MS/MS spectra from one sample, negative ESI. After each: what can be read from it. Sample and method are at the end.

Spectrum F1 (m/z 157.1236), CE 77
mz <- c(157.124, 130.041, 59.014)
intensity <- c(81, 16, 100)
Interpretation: Likely formula C9H18O2 ([M-H]-, ion C9H17O2-). Estimated probability 0.97. Elutes at 134 s.
Annotated peaks: 59.014: C2H3O2- (C7H14 lost); 157.124: C9H17O2- precursor
Structure candidates for C9H18O2 [M-H]-, most likely first: 3,5,5-trimethyl-hexanoic acid, CC(CC(=O)O)CC(C)(C)C (0.10); something else (0.90)

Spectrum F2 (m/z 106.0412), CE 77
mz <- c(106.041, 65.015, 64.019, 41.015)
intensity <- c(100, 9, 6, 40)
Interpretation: The ion is C5H4N3-. May be an in-source fragment. Estimated probability 1.00. Elutes at 134 s.
Annotated peaks: 64.019: C4H2N- (CH2N2 lost); 65.015: C3HN2- (C2H3N lost); 106.041: C5H4N3- precursor

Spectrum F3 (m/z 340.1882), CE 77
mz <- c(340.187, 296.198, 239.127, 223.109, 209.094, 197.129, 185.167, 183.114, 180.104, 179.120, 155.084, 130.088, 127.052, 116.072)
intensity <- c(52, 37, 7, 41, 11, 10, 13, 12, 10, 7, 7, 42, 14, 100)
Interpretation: The ion is C16H26N3O5-. Estimated probability 0.99. Elutes at 134 s.
Annotated peaks: 116.072: C5H10NO2-; 127.052: C5H7N2O2-; 130.088: C6H12NO2-; 183.114: C9H15N2O2-; 185.167: C10H21N2O-; 197.129: C10H17N2O2-; 209.094: C10H13N2O3-; 223.109: C11H15N2O3-; 296.198: C15H26N3O3- (CO2 lost); 340.187: C16H26N3O5- precursor

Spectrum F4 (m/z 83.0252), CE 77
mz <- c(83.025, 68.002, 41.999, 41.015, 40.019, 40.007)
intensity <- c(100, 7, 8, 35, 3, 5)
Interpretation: Likely formula C3H4N2O ([M-H]-, ion C3H3N2O-). Estimated probability 0.98. Elutes at 134 s.
Annotated peaks: 40.019: C2H2N- (HNCO lost); 41.999: CNO- (C2H3N lost); 68.002: C2N2O-•; 83.025: C3H3N2O- precursor
Structure candidates for C3H4N2O [M-H]-, most likely first: N-cyanoacetamide, CC(=O)NC#N (0.25); something else (0.75)

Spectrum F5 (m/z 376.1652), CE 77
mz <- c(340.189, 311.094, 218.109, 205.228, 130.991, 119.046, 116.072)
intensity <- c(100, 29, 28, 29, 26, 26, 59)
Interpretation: Likely formula C16H27N3O5 ([M+Cl]-, ion C16H27ClN3O5-). Another ion of the same compound would help confirm this. Estimated probability 0.91. Elutes at 135 s.
Annotated peaks: 116.072: C5H10NO2-; 119.046: C3H7N2O3-; 130.991: C5H4ClO2-; 311.094: C15H18ClNO4-•; 340.189: C16H26N3O5- (HCl lost)

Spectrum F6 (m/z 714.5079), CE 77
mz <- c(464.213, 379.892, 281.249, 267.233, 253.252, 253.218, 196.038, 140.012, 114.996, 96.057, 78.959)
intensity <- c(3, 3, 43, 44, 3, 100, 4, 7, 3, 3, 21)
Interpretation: Fragments are those of a phosphatidylethanolamine. Mass fits PE 34:2, C39H74NO8P, as [M-H]-. Elutes at 135 s.
Annotated peaks: 78.959: O3P-; 140.012: C2H7NO4P-; 196.038: C5H11NO5P-; 253.218: C16H29O2-; 267.233: C17H31O2-; 281.249: C18H33O2-

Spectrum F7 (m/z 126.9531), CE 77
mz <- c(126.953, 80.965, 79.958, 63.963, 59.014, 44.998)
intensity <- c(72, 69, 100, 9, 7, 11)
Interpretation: Likely formula CH4O3S2 ([M-H]-, ion CH3O3S2-). Estimated probability 0.99. Elutes at 136 s.
Annotated peaks: 44.998: CHO2- (H2OS2 lost); 80.965: HO3S- (CH2S lost); 126.953: CH3O3S2- precursor
Structure candidates for CH4O3S2 [M-H]-, most likely first: sulfanylmethanesulfonic acid, O=S(=O)(O)CS (0.38); sulfosulfanylmethane, CSS(=O)(=O)O (0.37); something else (0.25)

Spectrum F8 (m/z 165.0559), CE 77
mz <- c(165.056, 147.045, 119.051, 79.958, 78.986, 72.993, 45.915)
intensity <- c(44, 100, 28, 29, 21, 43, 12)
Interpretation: The ion is C9H9O3-. Likely class: Phenylpropanoic acids. Estimated probability 1.00. Elutes at 136 s.
Annotated peaks: 72.993: C2HO3- (C7H8 lost); 119.051: C8H7O- (CH2O2 lost); 147.045: C9H7O2- (H2O lost); 165.056: C9H9O3- precursor

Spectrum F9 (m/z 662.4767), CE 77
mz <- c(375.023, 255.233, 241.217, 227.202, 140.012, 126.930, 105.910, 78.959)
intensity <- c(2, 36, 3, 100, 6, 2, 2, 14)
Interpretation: phosphatidylethanolamine; PE 14:0_16:0; C35H70NO8P; [M-H]-. Elutes at 136 s.
Annotated peaks: 78.959: O3P-; 140.012: C2H7NO4P-; 227.202: C14H27O2-; 255.233: C16H31O2-

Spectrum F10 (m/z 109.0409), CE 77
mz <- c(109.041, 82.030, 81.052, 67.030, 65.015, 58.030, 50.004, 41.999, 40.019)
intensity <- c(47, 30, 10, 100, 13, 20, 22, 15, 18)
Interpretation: Likely formula C5H6N2O ([M-H]-, ion C5H5N2O-). Estimated probability 0.99. Elutes at 136 s.
Annotated peaks: 40.019: C2H2N- (C3H3NO lost); 41.999: CNO- (C4H5N lost); 50.004: C3N- (C2H5NO lost); 65.015: C3HN2- (C2H4O lost); 67.030: C3H3N2- (C2H2O lost); 82.030: C4H4NO- (HCN lost); 109.041: C5H5N2O- precursor
Structure candidates for C5H6N2O [M-H]-, most likely first: N-[(Z)-2-cyanoethenyl]acetamide, CC(=O)NC=CC#N (0.31); N-(1-cyanoethenyl)acetamide, C=C(C#N)NC(C)=O (0.08); something else (0.61)

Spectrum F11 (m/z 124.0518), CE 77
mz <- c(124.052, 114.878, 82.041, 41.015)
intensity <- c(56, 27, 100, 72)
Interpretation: Likely formula C5H7N3O ([M-H]-, ion C5H6N3O-). Estimated probability 0.91. Elutes at 137 s.
Annotated peaks: 82.041: C3H4N3- (C2H2O lost); 124.052: C5H6N3O- precursor

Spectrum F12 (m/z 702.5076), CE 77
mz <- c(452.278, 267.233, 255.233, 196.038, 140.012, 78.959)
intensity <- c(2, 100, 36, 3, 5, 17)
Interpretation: Level 3: PE 16:0_17:1 | C38H74NO8P | [M-H]-. Elutes at 137 s.
Annotated peaks: 78.959: O3P-; 140.012: C2H7NO4P-; 255.233: C16H31O2-; 267.233: C17H31O2-

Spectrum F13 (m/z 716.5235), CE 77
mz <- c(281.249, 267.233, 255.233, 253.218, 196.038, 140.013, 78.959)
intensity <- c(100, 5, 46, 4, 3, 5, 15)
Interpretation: phosphatidylethanolamine; PE 16:0_18:1; C39H76NO8P; [M-H]-. Elutes at 137 s.
Annotated peaks: 78.959: O3P-; 140.013: C2H7NO4P-; 253.218: C16H29O2-; 255.233: C16H31O2-; 267.233: C17H31O2-; 281.249: C18H33O2-

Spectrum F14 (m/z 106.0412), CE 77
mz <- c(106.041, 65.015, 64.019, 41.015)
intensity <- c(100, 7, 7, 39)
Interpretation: The ion is C5H4N3-. May be an in-source fragment. Estimated probability 1.00. Elutes at 138 s.
Annotated peaks: 64.019: C4H2N- (CH2N2 lost); 65.015: C3HN2- (C2H3N lost); 106.041: C5H4N3- precursor

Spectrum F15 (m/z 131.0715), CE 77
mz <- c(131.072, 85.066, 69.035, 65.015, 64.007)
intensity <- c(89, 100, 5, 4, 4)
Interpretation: The ion is C6H11O3-. Estimated probability 1.00. Elutes at 138 s.
Annotated peaks: 69.035: C4H5O- (C2H6O2 lost); 85.066: C5H9O- (CH2O2 lost); 131.072: C6H11O3- precursor

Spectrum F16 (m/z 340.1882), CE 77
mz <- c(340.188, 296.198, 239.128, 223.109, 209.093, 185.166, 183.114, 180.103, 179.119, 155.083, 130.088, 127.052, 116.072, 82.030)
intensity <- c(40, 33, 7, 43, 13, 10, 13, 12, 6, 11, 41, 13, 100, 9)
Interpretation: The ion is C16H26N3O5-. Estimated probability 0.99. Elutes at 138 s.
Annotated peaks: 82.030: C4H4NO-; 116.072: C5H10NO2-; 127.052: C5H7N2O2-; 130.088: C6H12NO2-; 155.083: C7H11N2O2-; 179.119: C10H15N2O-; 180.103: C10H14NO2-; 183.114: C9H15N2O2-; 185.166: C10H21N2O-; 209.093: C10H13N2O3-; 223.109: C11H15N2O3-; 296.198: C15H26N3O3- (CO2 lost); 340.188: C16H26N3O5- precursor

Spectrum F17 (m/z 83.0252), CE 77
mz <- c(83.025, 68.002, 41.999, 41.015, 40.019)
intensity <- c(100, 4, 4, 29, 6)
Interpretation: Likely formula C3H4N2O ([M-H]-, ion C3H3N2O-). Estimated probability 0.97. Elutes at 138 s.
Annotated peaks: 40.019: C2H2N- (HNCO lost); 41.999: CNO- (C2H3N lost); 68.002: C2N2O-•; 83.025: C3H3N2O- precursor
Structure candidates for C3H4N2O [M-H]-, most likely first: N-cyanoacetamide, CC(=O)NC#N (0.25); something else (0.75)

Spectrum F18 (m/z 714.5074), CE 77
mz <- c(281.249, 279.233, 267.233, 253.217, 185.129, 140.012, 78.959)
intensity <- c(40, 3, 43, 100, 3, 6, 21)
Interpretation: Level 3: PE 34:2 | C39H74NO8P | [M-H]-. Elutes at 138 s.
Annotated peaks: 78.959: O3P-; 140.012: C2H7NO4P-; 253.217: C16H29O2-; 267.233: C17H31O2-; 281.249: C18H33O2-

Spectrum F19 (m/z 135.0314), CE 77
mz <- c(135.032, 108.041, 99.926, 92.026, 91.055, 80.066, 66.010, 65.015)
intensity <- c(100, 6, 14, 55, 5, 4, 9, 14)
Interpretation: The ion is C5H3N4O-. Likely class: Imidazopyrimidines. Estimated probability 1.00. Elutes at 139 s.
Annotated peaks: 65.015: C3HN2- (C2H2N2O lost); 92.026: C4H2N3- (HNCO lost); 135.032: C5H3N4O- precursor

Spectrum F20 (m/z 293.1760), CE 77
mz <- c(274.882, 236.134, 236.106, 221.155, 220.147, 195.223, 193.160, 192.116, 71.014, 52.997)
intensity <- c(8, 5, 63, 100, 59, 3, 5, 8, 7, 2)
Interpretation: No confident match or formula. Elutes at 139 s.

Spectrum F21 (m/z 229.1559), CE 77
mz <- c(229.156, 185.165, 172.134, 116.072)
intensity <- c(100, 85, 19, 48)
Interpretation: Likely formula C11H22N2O3 ([M-H]-, ion C11H21N2O3-). Likely class: Carboxylic acids and derivatives. Estimated probability 0.92. Elutes at 140 s.
Annotated peaks: 116.072: C5H10NO2-; 172.134: C9H18NO2- (C2H3NO lost); 185.165: C10H21N2O- (CO2 lost); 229.156: C11H21N2O3- precursor
Structure candidates for C11H22N2O3 [M-H]-, most likely first: Leucylvaline, CC(C)CC(N)C(=O)NC(C(=O)O)C(C)C (0.30); H-Ile-Val-OH, CCC(C)C(N)C(=O)NC(C(=O)O)C(C)C (0.10); something else (0.60)

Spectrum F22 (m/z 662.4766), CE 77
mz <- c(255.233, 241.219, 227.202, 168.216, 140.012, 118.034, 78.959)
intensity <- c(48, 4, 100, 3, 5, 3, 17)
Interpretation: Head-group and chain ions give phosphatidylethanolamine: PE 14:0_16:0, C35H70NO8P, [M-H]-. Elutes at 140 s.
Annotated peaks: 78.959: O3P-; 140.012: C2H7NO4P-; 227.202: C14H27O2-; 255.233: C16H31O2-

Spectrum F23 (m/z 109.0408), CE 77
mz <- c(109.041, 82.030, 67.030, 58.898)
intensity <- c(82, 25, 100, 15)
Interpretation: Likely formula C5H6N2O ([M-H]-, ion C5H5N2O-). Estimated probability 0.98. Elutes at 140 s.
Annotated peaks: 67.030: C3H3N2- (C2H2O lost); 82.030: C4H4NO- (HCN lost); 109.041: C5H5N2O- precursor
Structure candidates for C5H6N2O [M-H]-, most likely first: 1-Acetylimidazole, CC(=O)n1ccnc1 (0.11); something else (0.89)

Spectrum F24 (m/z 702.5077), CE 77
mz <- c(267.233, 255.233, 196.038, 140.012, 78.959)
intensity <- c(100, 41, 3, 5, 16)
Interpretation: phosphatidylethanolamine; PE 16:0_17:1; C38H74NO8P; [M-H]-. Chain lengths come from the fragments; sn-positions and double-bond positions are open. Elutes at 141 s.
Annotated peaks: 78.959: O3P-; 140.012: C2H7NO4P-; 255.233: C16H31O2-; 267.233: C17H31O2-

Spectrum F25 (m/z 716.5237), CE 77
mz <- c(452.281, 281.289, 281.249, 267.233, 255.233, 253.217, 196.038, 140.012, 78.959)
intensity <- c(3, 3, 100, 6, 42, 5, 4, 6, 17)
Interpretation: Level 3: PE 16:0_18:1 | C39H76NO8P | [M-H]-. Double-bond positions are not determined. Elutes at 141 s.
Annotated peaks: 78.959: O3P-; 140.012: C2H7NO4P-; 253.217: C16H29O2-; 255.233: C16H31O2-; 267.233: C17H31O2-; 281.249: C18H33O2-

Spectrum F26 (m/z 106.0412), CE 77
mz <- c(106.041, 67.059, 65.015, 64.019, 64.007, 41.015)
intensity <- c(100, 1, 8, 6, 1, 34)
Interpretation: The ion is C5H4N3-. May be an in-source fragment. Estimated probability 1.00. Elutes at 141 s.
Annotated peaks: 64.019: C4H2N- (CH2N2 lost); 65.015: C3HN2- (C2H3N lost); 106.041: C5H4N3- precursor

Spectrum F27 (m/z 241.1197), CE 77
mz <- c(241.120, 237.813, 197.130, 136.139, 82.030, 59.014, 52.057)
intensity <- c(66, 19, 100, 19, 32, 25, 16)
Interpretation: Likely formula C11H18N2O4 ([M-H]-, ion C11H17N2O4-). Estimated probability 0.91. Elutes at 141 s.
Annotated peaks: 59.014: C2H3O2-; 82.030: C4H4NO-; 197.130: C10H17N2O2- (CO2 lost); 241.120: C11H17N2O4- precursor

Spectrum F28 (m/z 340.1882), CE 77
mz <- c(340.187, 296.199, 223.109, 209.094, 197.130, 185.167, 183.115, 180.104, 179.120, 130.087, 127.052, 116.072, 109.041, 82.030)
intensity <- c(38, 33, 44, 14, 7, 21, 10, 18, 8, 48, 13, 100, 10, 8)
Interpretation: The ion is C16H26N3O5-. Estimated probability 0.99. Elutes at 142 s.
Annotated peaks: 82.030: C4H4NO-; 109.041: C5H5N2O-; 116.072: C5H10NO2-; 127.052: C5H7N2O2-; 130.087: C6H12NO2-; 179.120: C10H15N2O-; 180.104: C10H14NO2-; 183.115: C9H15N2O2-; 185.167: C10H21N2O-; 197.130: C10H17N2O2-; 223.109: C11H15N2O3-; 296.199: C15H26N3O3- (CO2 lost); 340.187: C16H26N3O5- precursor

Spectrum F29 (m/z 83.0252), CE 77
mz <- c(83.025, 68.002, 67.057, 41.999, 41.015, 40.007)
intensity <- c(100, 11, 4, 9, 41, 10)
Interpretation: Likely formula C3H4N2O ([M-H]-, ion C3H3N2O-). Estimated probability 0.97. Elutes at 142 s.
Annotated peaks: 41.999: CNO- (C2H3N lost); 68.002: C2N2O-•; 83.025: C3H3N2O- precursor
Structure candidates for C3H4N2O [M-H]-, most likely first: N-cyanoacetamide, CC(=O)NC#N (0.43); something else (0.57)

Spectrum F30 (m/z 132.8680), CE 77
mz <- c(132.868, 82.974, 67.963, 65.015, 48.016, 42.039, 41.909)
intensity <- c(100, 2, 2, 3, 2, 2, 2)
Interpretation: No confident match or formula. Elutes at 143 s.

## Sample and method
Source: Escherichia coli
MS platform: Thermo Orbitrap Exploris 240
Strain: clinical isolate
Time: 4 h
Material: bacterial cell pellet
Dose: 4x MIC
Data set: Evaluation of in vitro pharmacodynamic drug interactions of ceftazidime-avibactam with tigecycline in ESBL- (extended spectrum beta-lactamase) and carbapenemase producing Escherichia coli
